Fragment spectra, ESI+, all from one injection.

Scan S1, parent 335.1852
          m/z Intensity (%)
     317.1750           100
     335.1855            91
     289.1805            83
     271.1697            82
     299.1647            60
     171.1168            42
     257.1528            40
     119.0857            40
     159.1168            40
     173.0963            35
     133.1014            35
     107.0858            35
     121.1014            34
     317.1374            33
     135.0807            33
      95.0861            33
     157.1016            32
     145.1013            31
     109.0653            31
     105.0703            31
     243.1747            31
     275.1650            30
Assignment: The ion is C19H27O5+. Estimated probability 1.00. Retention 8.5 min.
Peaks:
- 95.0861 C7H11+
- 105.0703 C8H9+
- 107.0858 C8H11+
- 109.0653 C7H9O+
- 119.0857 C9H11+
- 121.1014 C9H13+
- 133.1014 C10H13+
- 135.0807 C9H11O+
- 159.1168 C12H15+
- 171.1168 C13H15+
- 243.1747 C17H23O+ loss of C2H4O4
- 271.1697 C18H23O2+ loss of CH2O2 + H2O
- 275.1650 C17H23O3+ loss of C2H4O2
- 289.1805 C18H25O3+ loss of CH2O2
- 299.1647 C19H23O3+ loss of 2 H2O
- 317.1750 C19H25O4+ loss of H2O
- 335.1855 precursor

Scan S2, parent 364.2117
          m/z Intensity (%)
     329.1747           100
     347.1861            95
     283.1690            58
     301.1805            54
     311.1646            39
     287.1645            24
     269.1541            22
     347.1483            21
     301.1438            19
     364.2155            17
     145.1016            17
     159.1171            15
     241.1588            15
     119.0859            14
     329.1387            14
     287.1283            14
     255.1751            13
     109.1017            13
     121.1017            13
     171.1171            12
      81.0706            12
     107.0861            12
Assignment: Ion C20H30NO5+, likely [M+NH4]+ of C20H26O5; structure open. Estimated probability 0.98. Retention 8.6 min.
Peaks:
- 81.0706 C6H9+
- 107.0861 C8H11+
- 109.1017 C8H13+
- 119.0859 C9H11+
- 121.1017 C9H13+
- 159.1171 C12H15+
- 171.1171 C13H15+
- 241.1588 C17H21O+
- 255.1751 C18H23O+
- 269.1541 C18H21O2+ loss of C2H9NO3
- 283.1690 C19H23O2+ loss of CH7NO3
- 287.1283 C17H19O4+ loss of C3H11NO
- 287.1645 C18H23O3+ loss of C2H7NO2
- 301.1438 C18H21O4+ loss of C2H9NO
- 301.1805 C19H25O3+ loss of CH5NO2
- 311.1646 C20H23O3+ loss of 2 H2O + NH3
- 329.1747 C20H25O4+ loss of H2O + NH3
- 347.1861 C20H27O5+ loss of NH3
- 364.2155 precursor

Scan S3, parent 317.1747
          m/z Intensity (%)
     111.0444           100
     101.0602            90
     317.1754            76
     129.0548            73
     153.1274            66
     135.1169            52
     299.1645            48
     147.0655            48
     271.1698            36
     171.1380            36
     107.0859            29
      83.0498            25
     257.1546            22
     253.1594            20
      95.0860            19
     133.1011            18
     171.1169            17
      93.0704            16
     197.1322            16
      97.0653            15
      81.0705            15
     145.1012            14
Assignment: The ion is C19H25O4+. Estimated probability 0.99. Retention 8.5 min.
Peaks:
- 81.0705 C6H9+
- 83.0498 C5H7O+
- 93.0704 C7H9+
- 95.0860 C7H11+
- 97.0653 C6H9O+
- 101.0602 C5H9O2+
- 107.0859 C8H11+
- 111.0444 C6H7O2+
- 129.0548 C6H9O3+
- 133.1011 C10H13+
- 135.1169 C10H15+
- 147.0655 C6H11O4+
- 153.1274 C10H17O+
- 171.1169 C13H15+
- 171.1380 C10H19O2+
- 197.1322 C15H17+
- 253.1594 C18H21O+ loss of CH2O2 + H2O
- 257.1546 C17H21O2+ loss of C2H4O2
- 271.1698 C18H23O2+ loss of CH2O2
- 299.1645 C19H23O3+ loss of H2O
- 317.1754 precursor

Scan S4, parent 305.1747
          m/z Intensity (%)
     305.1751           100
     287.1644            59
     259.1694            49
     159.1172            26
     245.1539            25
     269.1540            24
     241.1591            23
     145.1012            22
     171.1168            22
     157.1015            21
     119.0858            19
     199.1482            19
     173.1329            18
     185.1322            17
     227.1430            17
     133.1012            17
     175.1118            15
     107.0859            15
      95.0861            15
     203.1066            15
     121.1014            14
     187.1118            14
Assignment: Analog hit: parthenolide | C=C1C(=O)OC2C1CCC(C)=CCCC1(C)OC21 | [M+H]+ | delta +56.0262 | +C3H4O. Formula C18H24O4, [M+H]+. The link is tentative. Retention 8.7 min.
Peaks:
- 95.0861 C7H11+
- 107.0859 C8H11+
- 119.0858 C9H11+
- 121.1014 C9H13+
- 133.1012 C10H13+
- 159.1172 C12H15+
- 171.1168 C13H15+
- 175.1118 C12H15O+
- 185.1322 C14H17+
- 187.1118 C13H15O+
- 203.1066 C13H15O2+
- 227.1430 C16H19O+ loss of C2H6O3
- 241.1591 C17H21O+ loss of CH2O2 + H2O
- 245.1539 C16H21O2+ loss of C2H4O2
- 259.1694 C17H23O2+ loss of CH2O2
- 269.1540 C18H21O2+ loss of 2 H2O
- 287.1644 C18H23O3+ loss of H2O
- 305.1751 precursor

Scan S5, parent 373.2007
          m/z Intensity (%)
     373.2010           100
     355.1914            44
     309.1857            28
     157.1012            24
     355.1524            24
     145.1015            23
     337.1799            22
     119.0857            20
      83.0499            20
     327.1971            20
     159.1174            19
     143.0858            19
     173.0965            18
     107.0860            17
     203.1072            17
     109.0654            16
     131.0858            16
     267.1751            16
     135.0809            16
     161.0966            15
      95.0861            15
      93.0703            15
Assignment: The ion is C22H29O5+. Estimated probability 1.00. Retention 8.5 min.
Peaks:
- 83.0499 C5H7O+
- 93.0703 C7H9+
- 95.0861 C7H11+
- 107.0860 C8H11+
- 109.0654 C7H9O+
- 119.0857 C9H11+
- 131.0858 C10H11+
- 135.0809 C9H11O+
- 143.0858 C11H11+
- 159.1174 C12H15+
- 161.0966 C11H13O+
- 203.1072 C13H15O2+
- 267.1751 C19H23O+
- 309.1857 C21H25O2+ loss of CH2O2 + H2O
- 327.1971 C21H27O3+ loss of CH2O2
- 337.1799 C22H25O3+ loss of 2 H2O
- 355.1914 C22H27O4+ loss of H2O
- 373.2010 precursor

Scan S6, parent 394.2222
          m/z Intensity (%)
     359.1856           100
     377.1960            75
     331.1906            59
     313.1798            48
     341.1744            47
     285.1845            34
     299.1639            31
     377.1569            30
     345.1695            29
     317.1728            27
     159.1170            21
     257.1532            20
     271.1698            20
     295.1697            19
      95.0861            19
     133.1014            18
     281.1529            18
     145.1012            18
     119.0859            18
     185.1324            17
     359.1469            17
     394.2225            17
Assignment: Ion C21H32NO6+, likely [M+NH4]+ of C21H28O6; structure open. Estimated probability 0.96. Retention 8.7 min.
Peaks:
- 95.0861 C7H11+
- 119.0859 C9H11+
- 133.1014 C10H13+
- 159.1170 C12H15+
- 185.1324 C14H17+
- 271.1698 C18H23O2+
- 295.1697 C20H23O2+ loss of CH9NO4
- 299.1639 C19H23O3+ loss of C2H9NO3
- 313.1798 C20H25O3+ loss of CH7NO3
- 331.1906 C20H27O4+ loss of CH5NO2
- 341.1744 C21H25O4+ loss of 2 H2O + NH3
- 345.1695 C20H25O5+ loss of CH7NO
- 359.1856 C21H27O5+ loss of H2O + NH3
- 377.1960 C21H29O6+ loss of NH3
- 394.2225 precursor

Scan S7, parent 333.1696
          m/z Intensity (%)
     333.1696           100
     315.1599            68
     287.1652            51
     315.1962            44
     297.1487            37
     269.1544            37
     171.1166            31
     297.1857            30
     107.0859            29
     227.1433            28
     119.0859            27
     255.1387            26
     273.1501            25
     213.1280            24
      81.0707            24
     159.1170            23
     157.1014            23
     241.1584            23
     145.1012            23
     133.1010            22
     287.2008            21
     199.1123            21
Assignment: The ion is C19H25O5+. Estimated probability 1.00. Retention 8.5 min.
Peaks:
- 81.0707 C6H9+
- 107.0859 C8H11+
- 119.0859 C9H11+
- 133.1010 C10H13+
- 159.1170 C12H15+
- 171.1166 C13H15+
- 199.1123 C14H15O+
- 213.1280 C15H17O+
- 227.1433 C16H19O+
- 241.1584 C17H21O+ loss of C2H4O4
- 255.1387 C17H19O2+ loss of C2H6O3
- 269.1544 C18H21O2+ loss of CH2O2 + H2O
- 273.1501 C17H21O3+ loss of C2H4O2
- 287.1652 C18H23O3+ loss of CH2O2
- 297.1487 C19H21O3+ loss of 2 H2O
- 315.1599 C19H23O4+ loss of H2O
- 333.1696 precursor

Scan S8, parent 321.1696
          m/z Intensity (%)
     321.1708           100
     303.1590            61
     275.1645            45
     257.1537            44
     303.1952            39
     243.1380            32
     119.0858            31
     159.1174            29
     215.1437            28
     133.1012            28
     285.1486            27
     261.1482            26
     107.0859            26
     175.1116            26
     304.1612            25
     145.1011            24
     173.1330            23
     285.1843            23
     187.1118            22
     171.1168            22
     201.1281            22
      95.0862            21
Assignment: Ion C18H25O5+, likely [M+H]+ of C18H24O5; structure open. Estimated probability 0.88. Retention 8.7 min.
Peaks:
- 95.0862 C7H11+
- 107.0859 C8H11+
- 119.0858 C9H11+
- 133.1012 C10H13+
- 159.1174 C12H15+
- 171.1168 C13H15+
- 173.1330 C13H17+
- 175.1116 C12H15O+
- 187.1118 C13H15O+
- 201.1281 C14H17O+
- 215.1437 C15H19O+
- 243.1380 C16H19O2+ loss of C2H6O3
- 257.1537 C17H21O2+ loss of CH2O2 + H2O
- 261.1482 C16H21O3+ loss of C2H4O2
- 275.1645 C17H23O3+ loss of CH2O2
- 285.1486 C18H21O3+ loss of 2 H2O
- 303.1590 C18H23O4+ loss of H2O
- 321.1708 precursor

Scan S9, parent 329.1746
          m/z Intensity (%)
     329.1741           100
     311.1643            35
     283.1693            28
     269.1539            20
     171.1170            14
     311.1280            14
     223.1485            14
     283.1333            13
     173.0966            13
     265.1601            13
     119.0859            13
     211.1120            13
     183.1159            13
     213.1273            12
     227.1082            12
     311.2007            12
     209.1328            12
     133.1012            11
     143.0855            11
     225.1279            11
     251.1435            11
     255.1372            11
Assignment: The ion is C20H25O4+. Estimated probability 1.00. Retention 8.6 min.
Peaks:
- 119.0859 C9H11+
- 133.1012 C10H13+
- 143.0855 C11H11+
- 171.1170 C13H15+
- 209.1328 C16H17+
- 211.1120 C15H15O+
- 213.1273 C15H17O+
- 223.1485 C17H19+
- 225.1279 C16H17O+
- 227.1082 C15H15O2+
- 251.1435 C18H19O+ loss of C2H6O3
- 265.1601 C19H21O+ loss of CH2O2 + H2O
- 269.1539 C18H21O2+ loss of C2H4O2
- 283.1333 C18H19O3+ loss of C2H6O
- 283.1693 C19H23O2+ loss of CH2O2
- 311.1643 C20H23O3+ loss of H2O
- 329.1741 precursor

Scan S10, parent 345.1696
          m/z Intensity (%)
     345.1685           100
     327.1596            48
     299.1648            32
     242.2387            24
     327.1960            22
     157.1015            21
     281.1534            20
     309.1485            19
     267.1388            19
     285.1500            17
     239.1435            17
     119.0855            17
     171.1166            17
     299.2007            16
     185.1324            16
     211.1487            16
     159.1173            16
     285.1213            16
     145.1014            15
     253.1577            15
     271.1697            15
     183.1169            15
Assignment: The ion is C20H25O5+. Estimated probability 1.00. Retention 8.6 min.
Peaks:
- 119.0855 C9H11+
- 159.1173 C12H15+
- 171.1166 C13H15+
- 183.1169 C14H15+
- 185.1324 C14H17+
- 211.1487 C16H19+
- 239.1435 C17H19O+
- 267.1388 C18H19O2+ loss of C2H6O3
- 271.1697 C18H23O2+ loss of C2H2O3
- 281.1534 C19H21O2+ loss of CH2O2 + H2O
- 285.1500 C18H21O3+ loss of C2H4O2
- 299.1648 C19H23O3+ loss of CH2O2
- 309.1485 C20H21O3+ loss of 2 H2O
- 327.1596 C20H23O4+ loss of H2O
- 345.1685 precursor

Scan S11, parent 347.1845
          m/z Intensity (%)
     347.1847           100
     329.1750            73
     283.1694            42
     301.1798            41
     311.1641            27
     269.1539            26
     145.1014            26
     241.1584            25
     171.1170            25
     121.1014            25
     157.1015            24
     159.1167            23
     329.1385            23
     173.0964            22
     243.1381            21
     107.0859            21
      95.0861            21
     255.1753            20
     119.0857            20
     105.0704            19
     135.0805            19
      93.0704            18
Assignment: The ion is C20H27O5+. Estimated probability 1.00. Retention 8.6 min.
Peaks:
- 93.0704 C7H9+
- 95.0861 C7H11+
- 105.0704 C8H9+
- 107.0859 C8H11+
- 119.0857 C9H11+
- 121.1014 C9H13+
- 135.0805 C9H11O+
- 159.1167 C12H15+
- 171.1170 C13H15+
- 241.1584 C17H21O+
- 243.1381 C16H19O2+
- 255.1753 C18H23O+ loss of C2H4O4
- 269.1539 C18H21O2+ loss of C2H6O3
- 283.1694 C19H23O2+ loss of CH2O2 + H2O
- 301.1798 C19H25O3+ loss of CH2O2
- 311.1641 C20H23O3+ loss of 2 H2O
- 329.1750 C20H25O4+ loss of H2O
- 347.1847 precursor

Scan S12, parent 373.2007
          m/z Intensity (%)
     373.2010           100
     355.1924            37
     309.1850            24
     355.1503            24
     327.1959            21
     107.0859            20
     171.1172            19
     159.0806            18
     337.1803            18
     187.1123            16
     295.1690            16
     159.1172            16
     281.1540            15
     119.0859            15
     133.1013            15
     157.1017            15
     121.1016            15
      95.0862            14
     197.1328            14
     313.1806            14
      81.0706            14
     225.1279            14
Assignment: The ion is C22H29O5+. Estimated probability 1.00. Retention 8.7 min.
Peaks:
- 81.0706 C6H9+
- 95.0862 C7H11+
- 107.0859 C8H11+
- 119.0859 C9H11+
- 121.1016 C9H13+
- 133.1013 C10H13+
- 159.0806 C11H11O+
- 159.1172 C12H15+
- 171.1172 C13H15+
- 187.1123 C13H15O+
- 197.1328 C15H17+
- 225.1279 C16H17O+
- 281.1540 C19H21O2+ loss of C3H8O3
- 295.1690 C20H23O2+ loss of C2H6O3
- 309.1850 C21H25O2+ loss of CH2O2 + H2O
- 313.1806 C20H25O3+ loss of C2H4O2
- 327.1959 C21H27O3+ loss of CH2O2
- 337.1803 C22H25O3+ loss of 2 H2O
- 355.1924 C22H27O4+ loss of H2O
- 373.2010 precursor

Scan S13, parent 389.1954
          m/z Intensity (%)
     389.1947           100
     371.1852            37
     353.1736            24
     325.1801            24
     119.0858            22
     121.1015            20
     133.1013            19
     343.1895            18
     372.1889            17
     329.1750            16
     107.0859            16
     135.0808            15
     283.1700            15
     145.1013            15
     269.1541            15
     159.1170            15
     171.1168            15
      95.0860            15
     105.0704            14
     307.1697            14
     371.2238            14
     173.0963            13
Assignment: The ion is C22H29O6+. Estimated probability 1.00. Retention 8.5 min.
Peaks:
- 95.0860 C7H11+
- 105.0704 C8H9+
- 107.0859 C8H11+
- 119.0858 C9H11+
- 121.1015 C9H13+
- 133.1013 C10H13+
- 135.0808 C9H11O+
- 159.1170 C12H15+
- 171.1168 C13H15+
- 269.1541 C18H21O2+
- 283.1700 C19H23O2+
- 307.1697 C21H23O2+ loss of CH6O4
- 325.1801 C21H25O3+ loss of CH2O2 + H2O
- 329.1750 C20H25O4+ loss of C2H4O2
- 371.1852 C22H27O5+ loss of H2O
- 389.1947 precursor

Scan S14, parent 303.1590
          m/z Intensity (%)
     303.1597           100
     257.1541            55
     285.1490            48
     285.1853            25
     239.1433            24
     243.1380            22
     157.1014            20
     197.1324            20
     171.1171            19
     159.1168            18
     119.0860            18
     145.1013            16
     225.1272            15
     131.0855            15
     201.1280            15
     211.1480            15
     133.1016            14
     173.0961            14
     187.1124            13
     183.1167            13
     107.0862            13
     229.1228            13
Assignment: The ion is C18H23O4+. Estimated probability 1.00. Retention 8.5 min.
Peaks:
- 107.0862 C8H11+
- 119.0860 C9H11+
- 131.0855 C10H11+
- 133.1016 C10H13+
- 159.1168 C12H15+
- 171.1171 C13H15+
- 183.1167 C14H15+
- 187.1124 C13H15O+
- 197.1324 C15H17+
- 201.1280 C14H17O+
- 211.1480 C16H19+ loss of C2H4O4
- 225.1272 C16H17O+ loss of C2H6O3
- 229.1228 C15H17O2+ loss of C3H6O2
- 239.1433 C17H19O+ loss of CH2O2 + H2O
- 243.1380 C16H19O2+ loss of C2H4O2
- 257.1541 C17H21O2+ loss of CH2O2
- 285.1490 C18H21O3+ loss of H2O
- 303.1597 precursor

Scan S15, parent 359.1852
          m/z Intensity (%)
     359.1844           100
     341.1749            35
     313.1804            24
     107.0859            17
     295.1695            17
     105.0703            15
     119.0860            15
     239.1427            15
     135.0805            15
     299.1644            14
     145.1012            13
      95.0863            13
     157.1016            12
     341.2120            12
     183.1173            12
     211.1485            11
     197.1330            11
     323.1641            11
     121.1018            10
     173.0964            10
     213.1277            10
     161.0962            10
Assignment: The ion is C21H27O5+. Estimated probability 1.00. Retention 8.7 min.
Peaks:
- 95.0863 C7H11+
- 105.0703 C8H9+
- 107.0859 C8H11+
- 119.0860 C9H11+
- 121.1018 C9H13+
- 135.0805 C9H11O+
- 161.0962 C11H13O+
- 183.1173 C14H15+
- 197.1330 C15H17+
- 211.1485 C16H19+
- 213.1277 C15H17O+
- 239.1427 C17H19O+
- 295.1695 C20H23O2+ loss of CH2O2 + H2O
- 299.1644 C19H23O3+ loss of C2H4O2
- 313.1804 C20H25O3+ loss of CH2O2
- 323.1641 C21H23O3+ loss of 2 H2O
- 341.1749 C21H25O4+ loss of H2O
- 359.1844 precursor

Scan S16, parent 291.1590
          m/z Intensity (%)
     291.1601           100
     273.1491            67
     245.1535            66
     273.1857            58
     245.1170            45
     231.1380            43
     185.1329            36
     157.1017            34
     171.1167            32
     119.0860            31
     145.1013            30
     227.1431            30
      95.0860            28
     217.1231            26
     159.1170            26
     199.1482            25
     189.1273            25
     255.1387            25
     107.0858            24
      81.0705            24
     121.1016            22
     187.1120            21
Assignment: The ion is C17H23O4+. Estimated probability 1.00. Retention 8.5 min.
Peaks:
- 81.0705 C6H9+
- 95.0860 C7H11+
- 107.0858 C8H11+
- 119.0860 C9H11+
- 121.1016 C9H13+
- 159.1170 C12H15+
- 171.1167 C13H15+
- 185.1329 C14H17+
- 187.1120 C13H15O+
- 189.1273 C13H17O+
- 199.1482 C15H19+ loss of C2H4O4
- 217.1231 C14H17O2+ loss of C3H6O2
- 227.1431 C16H19O+ loss of CH2O2 + H2O
- 231.1380 C15H19O2+ loss of C2H4O2
- 245.1170 C15H17O3+ loss of C2H6O
- 245.1535 C16H21O2+ loss of CH2O2
- 255.1387 C17H19O2+ loss of 2 H2O
- 273.1491 C17H21O3+ loss of H2O
- 291.1601 precursor

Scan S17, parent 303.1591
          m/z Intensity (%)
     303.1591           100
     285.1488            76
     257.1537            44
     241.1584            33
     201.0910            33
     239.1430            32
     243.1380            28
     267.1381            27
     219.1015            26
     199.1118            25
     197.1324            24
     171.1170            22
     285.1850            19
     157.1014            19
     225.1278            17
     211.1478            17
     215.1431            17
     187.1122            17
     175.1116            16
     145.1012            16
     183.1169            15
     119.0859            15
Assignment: The ion is C18H23O4+. Estimated probability 1.00. Retention 8.6 min.
Peaks:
- 119.0859 C9H11+
- 171.1170 C13H15+
- 175.1116 C12H15O+
- 183.1169 C14H15+
- 187.1122 C13H15O+
- 197.1324 C15H17+
- 199.1118 C14H15O+
- 201.0910 C13H13O2+
- 211.1478 C16H19+ loss of C2H4O4
- 215.1431 C15H19O+ loss of C3H4O3
- 219.1015 C13H15O3+ loss of C5H8O
- 225.1278 C16H17O+ loss of C2H6O3
- 239.1430 C17H19O+ loss of CH2O2 + H2O
- 241.1584 C17H21O+ loss of CH2O3
- 243.1380 C16H19O2+ loss of C2H4O2
- 257.1537 C17H21O2+ loss of CH2O2
- 267.1381 C18H19O2+ loss of 2 H2O
- 285.1488 C18H21O3+ loss of H2O
- 303.1591 precursor

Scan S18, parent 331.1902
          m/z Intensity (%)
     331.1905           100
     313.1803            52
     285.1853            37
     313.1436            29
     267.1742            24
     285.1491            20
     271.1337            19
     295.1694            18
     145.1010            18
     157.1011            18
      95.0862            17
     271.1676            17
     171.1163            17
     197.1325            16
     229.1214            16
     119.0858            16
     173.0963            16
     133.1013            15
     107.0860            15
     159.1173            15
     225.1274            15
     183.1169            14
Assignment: The ion is C20H27O4+. Estimated probability 1.00. Retention 8.6 min.
Peaks:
- 95.0862 C7H11+
- 107.0860 C8H11+
- 119.0858 C9H11+
- 133.1013 C10H13+
- 159.1173 C12H15+
- 171.1163 C13H15+
- 183.1169 C14H15+
- 197.1325 C15H17+
- 225.1274 C16H17O+
- 267.1742 C19H23O+ loss of CH2O2 + H2O
- 271.1337 C17H19O3+ loss of C3H8O
- 285.1491 C18H21O3+ loss of C2H6O
- 285.1853 C19H25O2+ loss of CH2O2
- 295.1694 C20H23O2+ loss of 2 H2O
- 313.1803 C20H25O3+ loss of H2O
- 331.1905 precursor

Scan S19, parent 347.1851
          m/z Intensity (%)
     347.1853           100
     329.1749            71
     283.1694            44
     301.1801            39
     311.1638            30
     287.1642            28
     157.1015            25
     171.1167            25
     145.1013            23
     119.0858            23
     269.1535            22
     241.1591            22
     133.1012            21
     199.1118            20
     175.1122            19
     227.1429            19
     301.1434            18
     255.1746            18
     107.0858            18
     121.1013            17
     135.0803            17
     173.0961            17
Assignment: The ion is C20H27O5+. Estimated probability 1.00. Retention 8.7 min.
Peaks:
- 107.0858 C8H11+
- 119.0858 C9H11+
- 121.1013 C9H13+
- 133.1012 C10H13+
- 135.0803 C9H11O+
- 171.1167 C13H15+
- 175.1122 C12H15O+
- 199.1118 C14H15O+
- 227.1429 C16H19O+
- 241.1591 C17H21O+
- 255.1746 C18H23O+ loss of C2H4O4
- 269.1535 C18H21O2+ loss of C2H6O3
- 283.1694 C19H23O2+ loss of CH2O2 + H2O
- 287.1642 C18H23O3+ loss of C2H4O2
- 301.1434 C18H21O4+ loss of C2H6O
- 301.1801 C19H25O3+ loss of CH2O2
- 329.1749 C20H25O4+ loss of H2O
- 347.1853 precursor

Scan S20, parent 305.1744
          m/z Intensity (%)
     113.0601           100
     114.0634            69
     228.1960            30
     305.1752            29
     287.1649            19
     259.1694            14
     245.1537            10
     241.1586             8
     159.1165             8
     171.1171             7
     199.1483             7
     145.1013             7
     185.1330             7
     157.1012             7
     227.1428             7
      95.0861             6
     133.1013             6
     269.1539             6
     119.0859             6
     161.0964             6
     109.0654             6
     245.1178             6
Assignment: The ion is C18H25O4+. Estimated probability 0.99. Retention 8.6 min.
Peaks:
- 95.0861 C7H11+
- 109.0654 C7H9O+
- 113.0601 C6H9O2+
- 119.0859 C9H11+
- 133.1013 C10H13+
- 159.1165 C12H15+
- 161.0964 C11H13O+
- 171.1171 C13H15+
- 185.1330 C14H17+
- 199.1483 C15H19+
- 227.1428 C16H19O+ loss of C2H6O3
- 241.1586 C17H21O+ loss of CH2O2 + H2O
- 245.1178 C15H17O3+ loss of C3H8O
- 245.1537 C16H21O2+ loss of C2H4O2
- 259.1694 C17H23O2+ loss of CH2O2
- 269.1539 C18H21O2+ loss of 2 H2O
- 287.1649 C18H23O3+ loss of H2O
- 305.1752 precursor

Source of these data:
Source given for the study: environmental samples
Acquired on: Q Exactive
Preparation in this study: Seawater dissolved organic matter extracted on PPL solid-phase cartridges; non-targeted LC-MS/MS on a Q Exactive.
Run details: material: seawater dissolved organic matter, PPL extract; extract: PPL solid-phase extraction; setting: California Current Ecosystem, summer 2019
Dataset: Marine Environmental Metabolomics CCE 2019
